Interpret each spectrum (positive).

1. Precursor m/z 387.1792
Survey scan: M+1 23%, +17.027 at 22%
• 105.0702 = 100 "C8H9+"
• 121.0648 = 4
What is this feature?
Ion formula C22H27O6+; adduct and structure open. Eluted at 112 s. Energy setting: 35.

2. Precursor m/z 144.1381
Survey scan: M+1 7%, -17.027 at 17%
• 57.0312 = 12
• 72.0815 = 14 "C4H10N+ (C4H8O lost)"
• 86.0968 = 100 "C5H12N+ (C3H6O lost)"
• 109.8557 = 11
What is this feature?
Ion formula C8H18NO+; adduct and structure open. Eluted at 119 s. Energy setting: 35.
Structure candidates for C8H17NO [M+H]+, most likely first: 4-(propylamino)pentan-2-one, CCCNC(C)CC(C)=O 0.08; 4-(diethylamino)butan-2-one, CCN(CC)CCC(C)=O 0.04; not listed 0.88

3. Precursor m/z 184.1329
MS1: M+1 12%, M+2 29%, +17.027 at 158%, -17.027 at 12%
• 68.0730 = 14
• 69.0707 = 45 "C5H9+"
• 79.0547 = 16 "C6H7+"
• 81.0704 = 40 "C6H9+"
• 93.0705 = 42 "C7H9+ (C3H9NO2 lost)"
• 97.0655 = 16 "C6H9O+ (C4H9NO lost)"
• 97.1016 = 43 "C7H13+ (C3H5NO2 lost)"
• 98.0061 = 16
• 108.0106 = 19
• 121.1012 = 100 "C9H13+ (CH5NO2 lost)"
• 124.0760 = 37 "C7H10NO+ (C3H8O lost)"
• 138.1279 = 67 "C9H16N+ (CH2O2 lost)"
• 139.1121 = 66 "C9H15O+ (CH3NO lost)"
• 153.1894 = 16
• 184.1333 = 46 "precursor"
Best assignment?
Ion formula C10H18NO2+; adduct and structure open. Eluted at 141 s. Energy setting: 35.

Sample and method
Species: Mus musculus
Acquired on: Thermo Q Exactive Orbitrap
This injection: genotype: wild type; method: HILIC, polarity switching, 13C-glucose tracing; material: placenta; chromatography: HILIC; SeQuant ZIC-HILIC (150 x 2.1mm,5um)
Project: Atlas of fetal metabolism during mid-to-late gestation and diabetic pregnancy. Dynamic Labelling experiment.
